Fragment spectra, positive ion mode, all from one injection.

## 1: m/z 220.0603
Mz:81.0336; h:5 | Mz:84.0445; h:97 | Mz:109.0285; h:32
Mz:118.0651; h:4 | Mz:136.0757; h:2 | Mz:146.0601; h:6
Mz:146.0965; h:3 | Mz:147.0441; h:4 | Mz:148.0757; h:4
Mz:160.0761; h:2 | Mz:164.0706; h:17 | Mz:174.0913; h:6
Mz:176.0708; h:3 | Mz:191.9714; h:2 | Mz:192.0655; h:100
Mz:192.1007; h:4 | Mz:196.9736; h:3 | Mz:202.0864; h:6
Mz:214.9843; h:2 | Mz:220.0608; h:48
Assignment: Ion formula C11H10NO4+; adduct and structure open. tR 32 s.
Annotated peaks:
- 81.0336 C5H5O+
- 84.0445 C4H6NO+
- 109.0285 C6H5O2+
- 118.0651 C8H8N+
- 146.0601 C9H8NO+ loss of C2H2O3
- 164.0706 C9H10NO2+ loss of C2O2
- 192.0655 C10H10NO3+ loss of CO
- 220.0608 C11H10NO4+ precursor

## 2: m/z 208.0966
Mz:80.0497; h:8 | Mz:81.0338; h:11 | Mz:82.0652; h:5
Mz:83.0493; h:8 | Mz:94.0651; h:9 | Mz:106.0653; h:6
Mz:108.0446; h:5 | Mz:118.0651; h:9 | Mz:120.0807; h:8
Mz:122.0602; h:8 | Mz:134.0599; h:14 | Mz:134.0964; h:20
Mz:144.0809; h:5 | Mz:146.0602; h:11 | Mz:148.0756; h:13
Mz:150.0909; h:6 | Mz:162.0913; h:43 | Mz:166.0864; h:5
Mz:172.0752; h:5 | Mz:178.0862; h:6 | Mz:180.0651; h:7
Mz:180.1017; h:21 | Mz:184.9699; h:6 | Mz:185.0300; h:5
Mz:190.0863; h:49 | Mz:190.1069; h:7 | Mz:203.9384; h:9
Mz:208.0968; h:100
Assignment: Ion formula C11H14NO3+; adduct and structure open. tR 41 s.
Annotated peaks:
- 80.0497 C5H6N+
- 81.0338 C5H5O+
- 82.0652 C5H8N+
- 83.0493 C5H7O+
- 94.0651 C6H8N+
- 106.0653 C7H8N+
- 108.0446 C6H6NO+
- 118.0651 C8H8N+ loss of C3H6O3
- 120.0807 C8H10N+ loss of C3H4O3
- 122.0602 C7H8NO+ loss of C4H6O2
- 134.0599 C8H8NO+ loss of C3H6O2
- 134.0964 C9H12N+ loss of C2H2O3
- 144.0809 C10H10N+ loss of CH2O2 + H2O
- 146.0602 C9H8NO+ loss of C2H6O2
- 148.0756 C9H10NO+ loss of C2H4O2
- 150.0909 C9H12NO+ loss of C2H2O2
- 162.0913 C10H12NO+ loss of CH2O2
- 166.0864 C9H12NO2+ loss of C2H2O
- 172.0752 C11H10NO+ loss of 2 H2O
- 178.0862 C10H12NO2+ loss of CH2O
- 180.0651 C9H10NO3+ loss of C2H4
- 180.1017 C10H14NO2+ loss of CO
- 190.0863 C11H12NO2+ loss of H2O
- 208.0968 C11H14NO3+ precursor

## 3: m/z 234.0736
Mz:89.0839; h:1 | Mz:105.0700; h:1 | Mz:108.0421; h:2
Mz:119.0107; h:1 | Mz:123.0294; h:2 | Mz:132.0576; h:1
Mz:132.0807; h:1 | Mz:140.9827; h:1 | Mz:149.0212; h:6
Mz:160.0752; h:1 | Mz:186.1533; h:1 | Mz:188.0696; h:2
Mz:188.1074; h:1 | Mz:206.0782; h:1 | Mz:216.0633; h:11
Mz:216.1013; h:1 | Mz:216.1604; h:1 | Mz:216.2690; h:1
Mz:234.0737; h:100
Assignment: C10H13NNaO4+; most likely C10H13NO4 as [M+Na]+. No structure assigned. tR 53 s.
Annotated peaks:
- 105.0700 C8H9+
- 108.0421 C4H7NNaO+
- 119.0107 C5H4NaO2+
- 132.0576 C9H8O+•
- 132.0807 C9H10N+
- 149.0212 C6H6NaO3+ loss of C4H7NO
- 160.0752 C10H10NO+ loss of H3NaO3
- 206.0782 C9H13NNaO3+ loss of CO
- 216.0633 C10H11NNaO3+ loss of H2O
- 234.0737 C10H13NNaO4+ precursor

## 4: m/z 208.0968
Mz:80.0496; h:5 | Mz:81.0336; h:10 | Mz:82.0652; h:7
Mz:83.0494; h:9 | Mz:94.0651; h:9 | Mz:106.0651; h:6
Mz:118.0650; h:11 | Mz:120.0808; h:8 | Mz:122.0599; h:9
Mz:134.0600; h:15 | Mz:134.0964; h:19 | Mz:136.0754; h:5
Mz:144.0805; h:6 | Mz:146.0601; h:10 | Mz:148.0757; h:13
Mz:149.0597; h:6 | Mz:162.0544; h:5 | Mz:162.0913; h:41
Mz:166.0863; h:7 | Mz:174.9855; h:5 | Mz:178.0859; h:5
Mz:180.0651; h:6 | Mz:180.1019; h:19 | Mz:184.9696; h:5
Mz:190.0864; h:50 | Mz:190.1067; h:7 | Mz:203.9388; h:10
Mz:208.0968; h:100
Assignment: Ion formula C11H14NO3+; adduct and structure open. tR 64 s.
Annotated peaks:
- 80.0496 C5H6N+
- 81.0336 C5H5O+
- 82.0652 C5H8N+
- 83.0494 C5H7O+
- 94.0651 C6H8N+
- 106.0651 C7H8N+
- 118.0650 C8H8N+ loss of C3H6O3
- 120.0808 C8H10N+ loss of C3H4O3
- 122.0599 C7H8NO+ loss of C4H6O2
- 134.0600 C8H8NO+ loss of C3H6O2
- 134.0964 C9H12N+ loss of C2H2O3
- 136.0754 C8H10NO+ loss of C3H4O2
- 144.0805 C10H10N+ loss of CH2O2 + H2O
- 146.0601 C9H8NO+ loss of C2H6O2
- 148.0757 C9H10NO+ loss of C2H4O2
- 149.0597 C9H9O2+ loss of C2H5NO
- 162.0544 C9H8NO2+ loss of C2H6O
- 162.0913 C10H12NO+ loss of CH2O2
- 166.0863 C9H12NO2+ loss of C2H2O
- 178.0859 C10H12NO2+ loss of CH2O
- 180.0651 C9H10NO3+ loss of C2H4
- 180.1019 C10H14NO2+ loss of CO
- 190.0864 C11H12NO2+ loss of H2O
- 208.0968 C11H14NO3+ precursor

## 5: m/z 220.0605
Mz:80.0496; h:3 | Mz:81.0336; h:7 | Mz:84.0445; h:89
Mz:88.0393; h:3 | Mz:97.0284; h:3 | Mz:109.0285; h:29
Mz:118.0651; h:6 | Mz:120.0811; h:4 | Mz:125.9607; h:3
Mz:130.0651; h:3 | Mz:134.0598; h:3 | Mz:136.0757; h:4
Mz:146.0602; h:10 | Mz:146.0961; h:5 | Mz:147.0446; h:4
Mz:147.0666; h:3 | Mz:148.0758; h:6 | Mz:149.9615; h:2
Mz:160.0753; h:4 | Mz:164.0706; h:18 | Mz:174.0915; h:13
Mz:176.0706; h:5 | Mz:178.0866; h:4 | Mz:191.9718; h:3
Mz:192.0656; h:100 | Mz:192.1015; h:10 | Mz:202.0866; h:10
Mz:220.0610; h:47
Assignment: Ion formula C11H10NO4+; adduct and structure open. tR 64 s.
Annotated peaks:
- 81.0336 C5H5O+
- 84.0445 C4H6NO+
- 109.0285 C6H5O2+
- 118.0651 C8H8N+
- 146.0602 C9H8NO+ loss of C2H2O3
- 147.0446 C9H7O2+ loss of C2H3NO2
- 148.0758 C9H10NO+ loss of C2O3
- 164.0706 C9H10NO2+ loss of C2O2
- 176.0706 C10H10NO2+ loss of CO2
- 192.0656 C10H10NO3+ loss of CO
- 220.0610 C11H10NO4+ precursor

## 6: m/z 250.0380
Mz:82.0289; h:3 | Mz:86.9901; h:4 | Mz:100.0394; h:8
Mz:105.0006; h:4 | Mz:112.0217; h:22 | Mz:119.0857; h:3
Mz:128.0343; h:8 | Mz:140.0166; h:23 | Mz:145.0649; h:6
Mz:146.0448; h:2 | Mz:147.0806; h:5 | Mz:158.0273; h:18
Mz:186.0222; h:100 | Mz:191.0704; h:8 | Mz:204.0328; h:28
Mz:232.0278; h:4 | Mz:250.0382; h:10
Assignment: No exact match. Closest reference: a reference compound, O=C(O)CCC(NC(CS)C(=O)O)C(=O)O ([M+H]+ 252.0536), shifted by -2.0157 (-H2). 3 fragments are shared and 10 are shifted. That gives C8H11NO6S ([M+H]+). The link is tentative. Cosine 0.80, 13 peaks. tR 73 s.
Annotated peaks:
- 82.0289 C4H4NO+
- 86.9901 C3H3OS+
- 100.0394 C4H6NO2+
- 105.0006 C3H5O2S+
- 112.0217 C5H6NS+
- 128.0343 C5H6NO3+
- 140.0166 C6H6NOS+
- 146.0448 C5H8NO4+
- 158.0273 C6H8NO2S+ loss of C2H4O4
- 186.0222 C7H8NO3S+ loss of CH2O2 + H2O
- 204.0328 C7H10NO4S+ loss of CH2O2
- 232.0278 C8H10NO5S+ loss of H2O
- 250.0382 C8H12NO6S+ precursor

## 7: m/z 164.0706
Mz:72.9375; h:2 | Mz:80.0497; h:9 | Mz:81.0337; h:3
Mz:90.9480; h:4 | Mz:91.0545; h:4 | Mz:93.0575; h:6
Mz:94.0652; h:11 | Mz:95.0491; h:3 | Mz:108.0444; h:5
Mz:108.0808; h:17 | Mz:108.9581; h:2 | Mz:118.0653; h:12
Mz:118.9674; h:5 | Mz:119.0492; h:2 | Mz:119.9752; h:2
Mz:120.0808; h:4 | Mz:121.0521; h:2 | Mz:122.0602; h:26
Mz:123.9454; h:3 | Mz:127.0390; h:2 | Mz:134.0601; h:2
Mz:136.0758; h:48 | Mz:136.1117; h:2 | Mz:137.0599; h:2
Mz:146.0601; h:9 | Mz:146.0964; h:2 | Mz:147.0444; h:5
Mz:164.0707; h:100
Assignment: Ion formula C9H10NO2+; adduct and structure open. tR 96 s.
Annotated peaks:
- 80.0497 C5H6N+ loss of C4H4O2
- 81.0337 C5H5O+ loss of C4H5NO
- 91.0545 C7H7+ loss of C2H3NO2
- 93.0575 C6H7N+•
- 94.0652 C6H8N+ loss of C3H2O2
- 95.0491 C6H7O+ loss of C3H3NO
- 108.0444 C6H6NO+ loss of C3H4O
- 108.0808 C7H10N+ loss of C2O2
- 118.0653 C8H8N+ loss of CH2O2
- 119.0492 C8H7O+ loss of CH3NO
- 120.0808 C8H10N+ loss of CO2
- 122.0602 C7H8NO+ loss of C2H2O
- 136.0758 C8H10NO+ loss of CO
- 137.0599 C8H9O2+ loss of HCN
- 146.0601 C9H8NO+ loss of H2O
- 147.0444 C9H7O2+ loss of NH3
- 164.0707 C9H10NO2+ precursor

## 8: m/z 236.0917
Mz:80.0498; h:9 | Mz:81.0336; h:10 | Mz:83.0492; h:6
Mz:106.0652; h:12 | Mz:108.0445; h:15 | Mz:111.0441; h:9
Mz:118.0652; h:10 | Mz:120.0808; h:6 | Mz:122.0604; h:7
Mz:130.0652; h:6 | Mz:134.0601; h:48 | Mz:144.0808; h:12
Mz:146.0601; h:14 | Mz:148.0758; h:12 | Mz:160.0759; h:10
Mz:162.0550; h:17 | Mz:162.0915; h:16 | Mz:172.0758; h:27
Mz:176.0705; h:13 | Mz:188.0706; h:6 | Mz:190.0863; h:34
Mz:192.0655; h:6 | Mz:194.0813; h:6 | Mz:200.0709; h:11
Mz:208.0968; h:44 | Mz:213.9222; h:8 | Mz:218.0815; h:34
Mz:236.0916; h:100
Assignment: Ion formula C12H14NO4+; adduct and structure open. tR 98 s.
Annotated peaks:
- 80.0498 C5H6N+
- 81.0336 C5H5O+
- 83.0492 C5H7O+
- 106.0652 C7H8N+
- 108.0445 C6H6NO+
- 111.0441 C6H7O2+
- 118.0652 C8H8N+
- 120.0808 C8H10N+
- 122.0604 C7H8NO+
- 130.0652 C9H8N+
- 134.0601 C8H8NO+
- 144.0808 C10H10N+ loss of C2H4O4
- 146.0601 C9H8NO+ loss of C3H6O3
- 148.0758 C9H10NO+ loss of C3H4O3
- 160.0759 C10H10NO+ loss of C2H4O3
- 162.0550 C9H8NO2+ loss of C3H6O2
- 162.0915 C10H12NO+ loss of C2H2O3
- 172.0758 C11H10NO+ loss of CH2O2 + H2O
- 176.0705 C10H10NO2+ loss of C2H4O2
- 188.0706 C11H10NO2+ loss of CH4O2
- 190.0863 C11H12NO2+ loss of CH2O2
- 192.0655 C10H10NO3+ loss of C2H4O
- 194.0813 C10H12NO3+ loss of C2H2O
- 200.0709 C12H10NO2+ loss of 2 H2O
- 208.0968 C11H14NO3+ loss of CO
- 218.0815 C12H12NO3+ loss of H2O
- 236.0916 C12H14NO4+ precursor

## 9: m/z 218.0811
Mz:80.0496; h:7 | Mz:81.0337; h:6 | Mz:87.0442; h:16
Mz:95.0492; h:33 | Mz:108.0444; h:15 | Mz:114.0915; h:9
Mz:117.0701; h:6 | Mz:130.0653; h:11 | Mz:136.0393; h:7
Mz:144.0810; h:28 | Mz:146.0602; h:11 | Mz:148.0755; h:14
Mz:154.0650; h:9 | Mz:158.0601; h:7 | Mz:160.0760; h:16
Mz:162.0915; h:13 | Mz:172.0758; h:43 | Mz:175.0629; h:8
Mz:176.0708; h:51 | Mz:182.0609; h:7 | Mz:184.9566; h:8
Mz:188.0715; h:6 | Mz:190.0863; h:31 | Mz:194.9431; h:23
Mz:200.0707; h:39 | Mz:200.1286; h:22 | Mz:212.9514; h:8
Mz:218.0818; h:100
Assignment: Ion formula C12H12NO3+; adduct and structure open. tR 120 s.
Candidates, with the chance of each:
- O=Cc1ccc(CO)n1Cc1ccc(CO)o1 as [M+H-H2O]+ (0.19)
- 7-hydroxy-4,4a,6,7-tetrahydrophenoxazin-3-one, O=C1C=CC2=NC3=C(CC(O)C=C3)OC2C1 as [M+H]+ (0.03)
- not listed (0.78)
Annotated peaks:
- 80.0496 C5H6N+
- 81.0337 C5H5O+
- 87.0442 C4H7O2+
- 95.0492 C6H7O+
- 108.0444 C6H6NO+
- 117.0701 C9H9+
- 130.0653 C9H8N+ loss of C3H4O3
- 136.0393 C7H6NO2+ loss of C5H6O
- 144.0810 C10H10N+ loss of C2H2O3
- 146.0602 C9H8NO+ loss of C3H4O2
- 148.0755 C9H10NO+ loss of C3H2O2
- 154.0650 C11H8N+ loss of CH2O2 + H2O
- 158.0601 C10H8NO+ loss of C2H4O2
- 160.0760 C10H10NO+ loss of C2H2O2
- 162.0915 C10H12NO+ loss of C2O2
- 172.0758 C11H10NO+ loss of CH2O2
- 175.0629 C10H9NO2+•
- 176.0708 C10H10NO2+ loss of C2H2O
- 182.0609 C12H8NO+ loss of 2 H2O
- 188.0715 C11H10NO2+ loss of CH2O
- 190.0863 C11H12NO2+ loss of CO
- 200.0707 C12H10NO2+ loss of H2O
- 218.0818 C12H12NO3+ precursor

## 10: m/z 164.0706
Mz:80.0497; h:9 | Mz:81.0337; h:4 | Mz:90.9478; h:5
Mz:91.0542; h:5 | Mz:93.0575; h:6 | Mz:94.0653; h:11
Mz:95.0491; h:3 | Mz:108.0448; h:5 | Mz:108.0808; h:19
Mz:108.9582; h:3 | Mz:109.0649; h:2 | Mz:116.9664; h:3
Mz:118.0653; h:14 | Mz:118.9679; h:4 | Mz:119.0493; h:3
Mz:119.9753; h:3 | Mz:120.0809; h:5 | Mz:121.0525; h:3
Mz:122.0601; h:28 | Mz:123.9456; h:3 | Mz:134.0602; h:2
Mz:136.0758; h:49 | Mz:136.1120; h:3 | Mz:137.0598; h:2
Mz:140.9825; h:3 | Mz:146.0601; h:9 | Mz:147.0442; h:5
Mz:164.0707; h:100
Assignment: Ion formula C9H10NO2+; adduct and structure open. tR 130 s.
Annotated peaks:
- 80.0497 C5H6N+ loss of C4H4O2
- 81.0337 C5H5O+ loss of C4H5NO
- 91.0542 C7H7+ loss of C2H3NO2
- 93.0575 C6H7N+•
- 94.0653 C6H8N+ loss of C3H2O2
- 95.0491 C6H7O+ loss of C3H3NO
- 108.0448 C6H6NO+ loss of C3H4O
- 108.0808 C7H10N+ loss of C2O2
- 109.0649 C7H9O+ loss of C2HNO
- 118.0653 C8H8N+ loss of CH2O2
- 119.0493 C8H7O+ loss of CH3NO
- 120.0809 C8H10N+ loss of CO2
- 122.0601 C7H8NO+ loss of C2H2O
- 134.0602 C8H8NO+ loss of CH2O
- 136.0758 C8H10NO+ loss of CO
- 137.0598 C8H9O2+ loss of HCN
- 146.0601 C9H8NO+ loss of H2O
- 147.0442 C9H7O2+ loss of NH3
- 164.0707 C9H10NO2+ precursor

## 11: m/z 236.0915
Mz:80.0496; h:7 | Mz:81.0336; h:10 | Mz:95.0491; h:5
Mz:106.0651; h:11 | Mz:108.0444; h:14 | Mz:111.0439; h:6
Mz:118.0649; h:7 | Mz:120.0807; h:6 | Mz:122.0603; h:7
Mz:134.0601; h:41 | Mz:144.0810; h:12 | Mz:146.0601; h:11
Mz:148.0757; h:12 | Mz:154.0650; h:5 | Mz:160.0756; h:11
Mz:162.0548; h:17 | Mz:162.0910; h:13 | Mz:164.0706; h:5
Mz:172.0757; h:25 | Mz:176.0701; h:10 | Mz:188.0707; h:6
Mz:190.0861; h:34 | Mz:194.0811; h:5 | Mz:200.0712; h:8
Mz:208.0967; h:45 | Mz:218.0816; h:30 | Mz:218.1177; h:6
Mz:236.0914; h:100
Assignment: Ion formula C12H14NO4+; adduct and structure open. tR 150 s.
Annotated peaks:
- 80.0496 C5H6N+
- 81.0336 C5H5O+
- 95.0491 C6H7O+
- 106.0651 C7H8N+
- 108.0444 C6H6NO+
- 111.0439 C6H7O2+
- 118.0649 C8H8N+
- 120.0807 C8H10N+
- 122.0603 C7H8NO+
- 134.0601 C8H8NO+
- 144.0810 C10H10N+ loss of C2H4O4
- 146.0601 C9H8NO+ loss of C3H6O3
- 148.0757 C9H10NO+ loss of C3H4O3
- 154.0650 C11H8N+ loss of CH6O4
- 160.0756 C10H10NO+ loss of C2H4O3
- 162.0548 C9H8NO2+ loss of C3H6O2
- 162.0910 C10H12NO+ loss of C2H2O3
- 164.0706 C9H10NO2+ loss of C3H4O2
- 172.0757 C11H10NO+ loss of CH2O2 + H2O
- 176.0701 C10H10NO2+ loss of C2H4O2
- 188.0707 C11H10NO2+ loss of CH4O2
- 190.0861 C11H12NO2+ loss of CH2O2
- 194.0811 C10H12NO3+ loss of C2H2O
- 200.0712 C12H10NO2+ loss of 2 H2O
- 208.0967 C11H14NO3+ loss of CO
- 218.0816 C12H12NO3+ loss of H2O
- 236.0914 C12H14NO4+ precursor

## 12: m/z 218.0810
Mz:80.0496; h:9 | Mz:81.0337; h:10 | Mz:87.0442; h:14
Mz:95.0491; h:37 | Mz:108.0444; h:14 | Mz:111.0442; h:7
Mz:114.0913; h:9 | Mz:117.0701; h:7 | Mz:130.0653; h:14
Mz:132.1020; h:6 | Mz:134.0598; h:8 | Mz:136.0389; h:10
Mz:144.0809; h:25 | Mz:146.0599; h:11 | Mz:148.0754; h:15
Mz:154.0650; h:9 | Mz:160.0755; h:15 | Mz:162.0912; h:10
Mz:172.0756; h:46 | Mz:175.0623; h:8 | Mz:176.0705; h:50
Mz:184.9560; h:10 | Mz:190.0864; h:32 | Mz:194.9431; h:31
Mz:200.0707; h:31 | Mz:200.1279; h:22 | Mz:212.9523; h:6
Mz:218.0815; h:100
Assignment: Ion formula C12H12NO3+; adduct and structure open. tR 180 s.
Candidates, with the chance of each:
- O=Cc1ccc(CO)n1Cc1ccc(CO)o1 as [M+H-H2O]+ (0.19)
- 7-hydroxy-4,4a,6,7-tetrahydrophenoxazin-3-one, O=C1C=CC2=NC3=C(CC(O)C=C3)OC2C1 as [M+H]+ (0.03)
- not listed (0.78)
Annotated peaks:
- 80.0496 C5H6N+
- 81.0337 C5H5O+
- 87.0442 C4H7O2+
- 95.0491 C6H7O+
- 108.0444 C6H6NO+
- 111.0442 C6H7O2+
- 117.0701 C9H9+
- 130.0653 C9H8N+ loss of C3H4O3
- 134.0598 C8H8NO+ loss of C4H4O2
- 136.0389 C7H6NO2+ loss of C5H6O
- 144.0809 C10H10N+ loss of C2H2O3
- 146.0599 C9H8NO+ loss of C3H4O2
- 148.0754 C9H10NO+ loss of C3H2O2
- 154.0650 C11H8N+ loss of CH2O2 + H2O
- 160.0755 C10H10NO+ loss of C2H2O2
- 162.0912 C10H12NO+ loss of C2O2
- 172.0756 C11H10NO+ loss of CH2O2
- 175.0623 C10H9NO2+•
- 176.0705 C10H10NO2+ loss of C2H2O
- 190.0864 C11H12NO2+ loss of CO
- 200.0707 C12H10NO2+ loss of H2O
- 218.0815 C12H12NO3+ precursor

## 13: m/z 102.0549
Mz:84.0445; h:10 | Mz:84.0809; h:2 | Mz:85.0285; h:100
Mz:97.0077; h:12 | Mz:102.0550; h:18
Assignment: Ion formula C4H8NO2+; adduct and structure open. tR 303 s.
Annotated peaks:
- 84.0445 C4H6NO+ loss of H2O
- 85.0285 C4H5O2+ loss of NH3
- 102.0550 C4H8NO2+ precursor

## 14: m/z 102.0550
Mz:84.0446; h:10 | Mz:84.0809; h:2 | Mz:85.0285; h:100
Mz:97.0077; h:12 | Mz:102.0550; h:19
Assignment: Ion formula C4H8NO2+; adduct and structure open. tR 334 s.
Annotated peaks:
- 84.0446 C4H6NO+ loss of H2O
- 85.0285 C4H5O2+ loss of NH3
- 102.0550 C4H8NO2+ precursor

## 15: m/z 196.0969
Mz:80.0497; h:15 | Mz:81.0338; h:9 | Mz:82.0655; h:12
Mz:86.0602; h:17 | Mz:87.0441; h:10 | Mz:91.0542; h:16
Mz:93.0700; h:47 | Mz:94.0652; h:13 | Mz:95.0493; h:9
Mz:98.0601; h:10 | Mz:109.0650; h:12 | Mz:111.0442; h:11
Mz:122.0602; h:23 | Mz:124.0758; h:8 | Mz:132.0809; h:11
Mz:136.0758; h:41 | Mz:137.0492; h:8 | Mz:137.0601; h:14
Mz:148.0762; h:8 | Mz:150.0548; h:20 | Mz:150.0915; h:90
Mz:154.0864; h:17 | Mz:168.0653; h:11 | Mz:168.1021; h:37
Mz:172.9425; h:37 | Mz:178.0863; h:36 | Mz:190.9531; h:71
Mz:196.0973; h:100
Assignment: Ion formula C10H14NO3+; adduct and structure open. tR 435 s.
Candidates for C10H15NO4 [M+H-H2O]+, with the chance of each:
- 4-[[5-(hydroxymethyl)furan-2-yl]methylamino]butanoic acid, O=C(O)CCCNCc1ccc(CO)o1 (0.12)
- not listed (0.88)
Annotated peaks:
- 80.0497 C5H6N+
- 81.0338 C5H5O+
- 82.0655 C5H8N+
- 86.0602 C4H8NO+
- 87.0441 C4H7O2+
- 91.0542 C7H7+
- 93.0700 C7H9+
- 94.0652 C6H8N+
- 95.0493 C6H7O+
- 98.0601 C5H8NO+ loss of C5H6O2
- 109.0650 C7H9O+ loss of C3H5NO2
- 111.0442 C6H7O2+ loss of C4H7NO
- 122.0602 C7H8NO+ loss of C3H6O2
- 124.0758 C7H10NO+ loss of C3H4O2
- 132.0809 C9H10N+ loss of CH2O2 + H2O
- 136.0758 C8H10NO+ loss of C2H4O2
- 137.0601 C8H9O2+ loss of C2H5NO
- 148.0762 C9H10NO+ loss of CH4O2
- 150.0548 C8H8NO2+ loss of C2H6O
- 150.0915 C9H12NO+ loss of CH2O2
- 154.0864 C8H12NO2+ loss of C2H2O
- 168.0653 C8H10NO3+ loss of C2H4
- 168.1021 C9H14NO2+ loss of CO
- 178.0863 C10H12NO2+ loss of H2O
- 196.0973 C10H14NO3+ precursor

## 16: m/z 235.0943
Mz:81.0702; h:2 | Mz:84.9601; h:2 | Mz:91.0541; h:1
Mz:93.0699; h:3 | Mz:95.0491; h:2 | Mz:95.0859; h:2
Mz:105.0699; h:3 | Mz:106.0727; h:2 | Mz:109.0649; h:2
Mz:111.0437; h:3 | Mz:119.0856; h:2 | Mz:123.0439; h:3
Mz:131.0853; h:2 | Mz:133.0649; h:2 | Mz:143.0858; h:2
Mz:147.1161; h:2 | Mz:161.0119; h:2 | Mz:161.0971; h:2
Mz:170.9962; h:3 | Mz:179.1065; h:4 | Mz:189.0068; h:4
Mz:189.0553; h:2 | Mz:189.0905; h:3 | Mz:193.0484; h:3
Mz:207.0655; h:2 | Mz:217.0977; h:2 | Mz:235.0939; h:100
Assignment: Ion formula C11H16NaO4+; adduct and structure open. This ion alone may not settle the call. tR 503 s.
Annotated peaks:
- 81.0702 C6H9+
- 91.0541 C7H7+
- 93.0699 C7H9+
- 95.0491 C6H7O+
- 95.0859 C7H11+
- 105.0699 C8H9+
- 109.0649 C7H9O+
- 111.0437 C6H7O2+
- 119.0856 C9H11+
- 123.0439 C7H7O2+
- 131.0853 C10H11+
- 133.0649 C9H9O+
- 143.0858 C11H11+ loss of H5NaO4
- 161.0971 C11H13O+ loss of H3NaO3
- 235.0939 C11H16NaO4+ precursor

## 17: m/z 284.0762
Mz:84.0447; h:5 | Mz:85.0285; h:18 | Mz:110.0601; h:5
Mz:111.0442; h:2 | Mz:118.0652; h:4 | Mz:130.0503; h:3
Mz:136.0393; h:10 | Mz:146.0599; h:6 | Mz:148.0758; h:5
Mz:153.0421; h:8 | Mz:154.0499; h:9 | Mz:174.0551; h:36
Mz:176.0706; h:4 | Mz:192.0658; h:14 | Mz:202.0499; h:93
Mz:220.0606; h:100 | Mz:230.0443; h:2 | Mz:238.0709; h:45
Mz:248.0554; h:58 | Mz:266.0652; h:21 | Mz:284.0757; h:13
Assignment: C12H14NO7+; most likely C12H13NO7 as [M+H]+. No structure assigned. Likely class: Carboxylic acids and derivatives. tR 507 s.
Candidates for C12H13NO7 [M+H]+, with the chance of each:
- O=C(O)CCC(Nc1cc(C(=O)O)ccc1O)C(=O)O (0.21)
- O=C(O)CCC(Nc1c(O)cccc1C(=O)O)C(=O)O (0.04)
- not listed (0.75)
Annotated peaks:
- 84.0447 C4H6NO+
- 85.0285 C4H5O2+
- 110.0601 C6H8NO+
- 136.0393 C7H6NO2+
- 146.0599 C9H8NO+
- 148.0758 C9H10NO+
- 154.0499 C7H8NO3+
- 174.0551 C10H8NO2+
- 192.0658 C10H10NO3+ loss of C2H4O4
- 202.0499 C11H8NO3+ loss of CH6O4
- 220.0606 C11H10NO4+ loss of CH2O2 + H2O
- 238.0709 C11H12NO5+ loss of CH2O2
- 248.0554 C12H10NO5+ loss of 2 H2O
- 266.0652 C12H12NO6+ loss of H2O
- 284.0757 C12H14NO7+ precursor

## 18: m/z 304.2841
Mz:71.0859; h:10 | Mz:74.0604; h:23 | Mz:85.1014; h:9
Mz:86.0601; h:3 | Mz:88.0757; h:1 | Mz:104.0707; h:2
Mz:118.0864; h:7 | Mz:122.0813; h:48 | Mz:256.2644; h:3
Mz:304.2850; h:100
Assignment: C17H38NO3+; most likely C17H37NO3 as [M+H]+. No structure assigned. tR 577 s.
Candidates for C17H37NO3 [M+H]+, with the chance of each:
- N,N-bis(2-hydroxyethyl)tridecan-1-amine oxide, CCCCCCCCCCCCC[N+]([O-])(CCO)CCO (0.51)
- CCCCCCCCCCCC(C)[N+]([O-])(CCO)CCO (in silico) (0.03)
- not listed (0.46)
Annotated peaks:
- 71.0859 C5H11+
- 74.0604 C3H8NO+
- 85.1014 C6H13+
- 86.0601 C4H8NO+
- 118.0864 C5H12NO2+
- 122.0813 C4H12NO3+
- 256.2644 C16H34NO+ loss of CH4O2
- 304.2850 C17H38NO3+ precursor

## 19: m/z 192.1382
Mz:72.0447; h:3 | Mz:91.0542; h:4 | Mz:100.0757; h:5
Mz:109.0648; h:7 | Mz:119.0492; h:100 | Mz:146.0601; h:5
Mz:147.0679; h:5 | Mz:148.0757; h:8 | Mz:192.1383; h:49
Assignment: Level 2: DEET | C12H17NO | [M+H]+ | CCN(CC)C(=O)c1cccc(C)c1. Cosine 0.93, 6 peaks. tR 627 s.
Annotated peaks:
- 72.0447 C3H6NO+
- 91.0542 C7H7+ (piece *c1cccc(C)c1)
- 100.0757 C5H10NO+ (piece *C(=O)N(CC)CC)
- 109.0648 C7H9O+ loss of C5H9N
- 119.0492 C8H7O+ (piece *C(=O)c1cccc(C)c1)
- 192.1383 C12H18NO+ precursor

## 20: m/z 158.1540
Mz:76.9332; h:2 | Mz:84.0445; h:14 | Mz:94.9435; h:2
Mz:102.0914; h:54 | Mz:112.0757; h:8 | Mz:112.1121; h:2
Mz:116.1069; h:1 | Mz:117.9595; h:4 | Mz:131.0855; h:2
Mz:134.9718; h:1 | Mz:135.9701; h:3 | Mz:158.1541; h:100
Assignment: C9H20NO+; most likely C9H19NO as [M+H]+. No structure assigned. tR 638 s.
Annotated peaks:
- 102.0914 C5H12NO+ loss of C4H8
- 112.1121 C7H14N+ loss of C2H6O
- 158.1541 C9H20NO+ precursor

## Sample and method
MS platform: Q Exactive
Method: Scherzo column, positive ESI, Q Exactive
Run type: blank
Study: Tomato Endophyte Positive Mode
